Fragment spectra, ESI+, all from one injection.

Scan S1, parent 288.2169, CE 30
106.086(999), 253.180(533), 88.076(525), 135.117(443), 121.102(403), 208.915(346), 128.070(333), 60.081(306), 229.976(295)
Ion formula C15H30NO4+; adduct and structure open. Estimated probability 0.96. RT = 0.9 min.
Fragment ions: 121.102 C9H13+ (C6H17NO4 lost); 135.117 C10H15+ (C5H15NO4 lost); 253.180 C15H25O3+ (H2O + NH3 lost)

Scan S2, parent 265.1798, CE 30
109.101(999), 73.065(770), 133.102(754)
Ion formula C16H25O3+; adduct and structure open. Estimated probability 0.94. RT = 0.9 min.
Fragment ions: 73.065 C4H9O+ (C12H16O2 lost); 109.101 C8H13+ (C8H12O3 lost); 133.102 C10H13+ (C6H12O3 lost)
Chance of each structure for C16H24O3 [M+H]+: COC1OC(=O)C=C1CCC1(C)C(C)=CCCC1C: 9%; Chondroterpene H, C=C1C(=O)CC2(OC)CC3(O)CC(C)(C)CC3C12C: 3%; none of these: 88%

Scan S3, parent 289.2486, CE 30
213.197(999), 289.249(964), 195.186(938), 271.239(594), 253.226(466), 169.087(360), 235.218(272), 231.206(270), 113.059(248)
Ion formula C15H33N2O3+; adduct and structure open. Another ion of the same compound would help confirm this. Estimated probability 0.97. RT = 0.9 min.
Fragment ions: 113.059 C6H9O2+ (C9H24N2O lost); 195.186 C12H23N2+ (C3H10O3 lost); 213.197 C12H25N2O+ (C3H8O2 lost); 231.206 C12H27N2O2+ (C3H6O lost); 289.249 C15H33N2O3+ (precursor)

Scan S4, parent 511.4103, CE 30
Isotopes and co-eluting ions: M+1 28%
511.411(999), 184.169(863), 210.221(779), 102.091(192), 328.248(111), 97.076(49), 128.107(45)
The ion is best explained as C29H55N2O5+. RT = 0.9 min.
Fragment ions: 97.076 C5H9N2+; 102.091 C5H12NO+; 128.107 C7H14NO+; 184.169 C11H22NO+; 210.221 C14H28N+; 328.248 C18H34NO4+ (C11H21NO lost); 511.411 C29H55N2O5+ (precursor)

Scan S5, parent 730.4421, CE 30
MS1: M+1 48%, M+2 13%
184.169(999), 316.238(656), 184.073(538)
The ion is best explained as C41H65NO8P+. RT = 0.9 min.
Fragment ions: 184.073 C5H15NO4P+; 184.169 C11H22NO+

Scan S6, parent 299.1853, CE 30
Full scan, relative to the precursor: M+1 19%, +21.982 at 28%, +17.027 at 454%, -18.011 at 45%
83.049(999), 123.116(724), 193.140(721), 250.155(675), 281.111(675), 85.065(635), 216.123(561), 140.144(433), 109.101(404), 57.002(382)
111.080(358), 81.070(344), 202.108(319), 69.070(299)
Ion formula C16H27O5+; adduct and structure open. Another ion of the same compound would help confirm this. Estimated probability 0.97. RT = 1.0 min.
Fragment ions: 69.070 C5H9+; 81.070 C6H9+; 83.049 C5H7O+; 85.065 C5H9O+; 109.101 C8H13+ (C8H14O5 lost); 111.080 C7H11O+ (C9H16O4 lost); 123.116 C9H15+ (C7H12O5 lost); 250.155 C15H22O3+•

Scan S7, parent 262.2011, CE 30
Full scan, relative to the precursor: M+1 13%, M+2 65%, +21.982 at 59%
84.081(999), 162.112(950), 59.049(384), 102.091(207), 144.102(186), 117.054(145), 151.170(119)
Ion formula probably C13H28NO4+. Estimated probability 0.81. RT = 1.0 min.
Fragment ions: 59.049 C3H7O+; 84.081 C5H10N+ (C8H18O4 lost); 102.091 C5H12NO+ (C8H16O3 lost); 117.054 C5H9O3+ (C8H19NO lost); 144.102 C7H14NO2+ (C6H14O2 lost); 162.112 C7H16NO3+ (C6H12O lost)

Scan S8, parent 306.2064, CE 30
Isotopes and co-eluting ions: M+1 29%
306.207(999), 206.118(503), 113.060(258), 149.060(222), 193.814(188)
Ion formula C18H28NO3+; adduct and structure open. Estimated probability 0.97. RT = 1.0 min.
Fragment ions: 113.060 C6H9O2+ (C12H19NO lost); 149.060 C9H9O2+ (C9H19NO lost); 206.118 C12H16NO2+ (C6H12O lost); 306.207 C18H28NO3+ (precursor)

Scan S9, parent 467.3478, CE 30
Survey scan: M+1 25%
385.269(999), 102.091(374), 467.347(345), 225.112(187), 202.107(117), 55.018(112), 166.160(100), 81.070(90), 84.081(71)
Ion formula probably C26H47N2O5+. Another ion of the same compound would help confirm this. Estimated probability 0.75. RT = 1.1 min.
Fragment ions: 55.018 C3H3O+; 81.070 C6H9+; 84.081 C5H10N+; 102.091 C5H12NO+; 202.107 C9H16NO4+; 225.112 C12H17O4+; 385.269 C20H37N2O5+ (C6H10 lost); 467.347 C26H47N2O5+ (precursor)

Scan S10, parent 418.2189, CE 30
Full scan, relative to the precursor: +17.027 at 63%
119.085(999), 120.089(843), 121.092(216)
No confident match or formula. RT = 1.1 min

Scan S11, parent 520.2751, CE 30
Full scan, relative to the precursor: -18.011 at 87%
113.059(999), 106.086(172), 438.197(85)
Formula only (level 4): ion C24H42NO11+; adduct uncertain. RT = 1.1 min.
Fragment ions: 113.059 C6H9O2+; 438.197 C18H32NO11+ (C6H10 lost)

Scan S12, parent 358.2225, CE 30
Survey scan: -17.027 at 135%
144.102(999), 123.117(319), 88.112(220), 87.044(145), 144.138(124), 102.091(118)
Ion formula probably C18H32NO6+. Estimated probability 0.82. RT = 1.1 min.
Fragment ions: 87.044 C4H7O2+; 88.112 C5H14N+; 102.091 C5H12NO+; 123.117 C9H15+; 144.102 C7H14NO2+; 144.138 C8H18NO+

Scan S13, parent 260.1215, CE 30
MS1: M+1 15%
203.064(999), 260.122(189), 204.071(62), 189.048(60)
C14H18N3S+ fits the precursor and fragments; [M+H]+ of C14H17N3S. Structure not assigned. RT = 1.1 min.
Fragment ions: 189.048 C10H9N2S+ (C4H9N lost); 203.064 C11H11N2S+ (C3H7N lost); 260.122 C14H18N3S+ (precursor)

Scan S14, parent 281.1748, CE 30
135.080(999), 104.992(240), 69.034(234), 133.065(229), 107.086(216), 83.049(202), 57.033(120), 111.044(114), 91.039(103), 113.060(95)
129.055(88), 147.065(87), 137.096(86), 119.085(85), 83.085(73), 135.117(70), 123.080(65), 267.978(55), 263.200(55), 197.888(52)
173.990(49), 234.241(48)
Ion formula C16H25O4+; adduct and structure open. Estimated probability 0.96. RT = 1.3 min.
Fragment ions: 57.033 C3H5O+; 69.034 C4H5O+; 83.049 C5H7O+ (C11H18O3 lost); 83.085 C6H11+ (C10H14O4 lost); 91.039 C3H7O3+ (C13H18O lost); 107.086 C8H11+ (C8H14O4 lost); 111.044 C6H7O2+ (C10H18O2 lost); 113.060 C6H9O2+ (C10H16O2 lost); 119.085 C9H11+ (C7H14O4 lost); 123.080 C8H11O+ (C8H14O3 lost); 129.055 C6H9O3+ (C10H16O lost); 133.065 C9H9O+ (C7H16O3 lost); 135.080 C9H11O+ (C7H14O3 lost); 135.117 C10H15+ (C6H10O4 lost); 137.096 C9H13O+ (C7H12O3 lost); 147.065 C6H11O4+ (C10H14 lost)

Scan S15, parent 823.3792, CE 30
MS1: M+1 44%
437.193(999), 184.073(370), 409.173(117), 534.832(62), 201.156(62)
Unknown. RT = 1.4 min

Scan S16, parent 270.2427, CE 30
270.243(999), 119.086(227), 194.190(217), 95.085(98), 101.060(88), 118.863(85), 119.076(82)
Ion formula C16H32NO2+; adduct and structure open. Estimated probability 0.99. RT = 1.4 min.
Fragment ions: 95.085 C7H11+ (C9H21NO2 lost); 101.060 C5H9O2+ (C11H23N lost); 119.086 C9H11+ (C7H21NO2 lost); 194.190 C13H24N+ (C3H8O2 lost); 270.243 C16H32NO2+ (precursor)
Chance of each structure for C16H28O2 [M+NH4]+: Cioteronel, CCC(CCCCC1CCC2CC(=O)CC12)OC: 10%; none of these: 90%

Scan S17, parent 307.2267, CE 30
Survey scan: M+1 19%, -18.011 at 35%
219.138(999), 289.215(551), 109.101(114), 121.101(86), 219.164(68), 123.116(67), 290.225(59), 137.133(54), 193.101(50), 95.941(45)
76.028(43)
Ion formula C19H31O3+; adduct and structure open. Estimated probability 0.99. RT = 1.4 min.
Fragment ions: 109.101 C8H13+ (C11H18O3 lost); 121.101 C9H13+ (C10H18O3 lost); 123.116 C9H15+ (C10H16O3 lost); 137.133 C10H17+ (C9H14O3 lost); 219.138 C14H19O2+ (C5H12O lost); 289.215 C19H29O2+ (H2O lost)

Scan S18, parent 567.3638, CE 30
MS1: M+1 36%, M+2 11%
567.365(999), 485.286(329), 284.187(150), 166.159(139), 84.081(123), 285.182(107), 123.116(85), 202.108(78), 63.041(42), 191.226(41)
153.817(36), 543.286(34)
Not annotated. RT = 1.4 min

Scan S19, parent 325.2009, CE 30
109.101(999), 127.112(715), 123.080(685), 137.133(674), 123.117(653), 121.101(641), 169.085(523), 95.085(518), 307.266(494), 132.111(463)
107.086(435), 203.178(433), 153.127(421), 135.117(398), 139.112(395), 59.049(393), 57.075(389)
Ion formula C18H29O5+; adduct and structure open. Estimated probability 0.93. RT = 1.4 min.
Fragment ions: 59.049 C3H7O+; 95.085 C7H11+; 107.086 C8H11+; 109.101 C8H13+; 121.101 C9H13+; 123.080 C8H11O+; 123.117 C9H15+; 127.112 C8H15O+ (C10H14O4 lost); 135.117 C10H15+ (C8H14O5 lost); 137.133 C10H17+ (C8H12O5 lost); 139.112 C9H15O+ (C9H14O4 lost); 153.127 C10H17O+ (C8H12O4 lost); 169.085 C9H13O3+ (C9H16O2 lost); 203.178 C15H23+ (C3H6O5 lost)

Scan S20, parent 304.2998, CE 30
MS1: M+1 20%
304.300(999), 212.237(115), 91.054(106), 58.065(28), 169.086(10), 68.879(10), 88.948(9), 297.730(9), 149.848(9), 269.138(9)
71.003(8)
[M]+ of C21H38N: Benzododecinium, CCCCCCCCCCCC[N+](C)(C)Cc1ccccc1, or an isomer much like it. Estimated probability 0.93. RT = 1.4 min.
Fragment ions: 58.065 C3H8N+; 91.054 C7H7+; 212.237 C14H30N+ (C7H8 lost); 304.300 C21H38N+ (precursor)
Chance of each structure for C21H38N [M]+: Benzododecinium, CCCCCCCCCCCC[N+](C)(C)Cc1ccccc1: 93%; none of these: 7%

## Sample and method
Species: Caenorhabditis elegans
Mass spectrometer: Thermo Orbitrap ID-X Tribrid
Material: whole worms (day 1 adults)
Time: day 1 adult
Method: positive mode lipidomics, C18
Genotype: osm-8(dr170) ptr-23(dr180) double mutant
Medium: NGM plates with OP50, 51 mM NaCl
Sample: sample source: C.Elegans tissue
Data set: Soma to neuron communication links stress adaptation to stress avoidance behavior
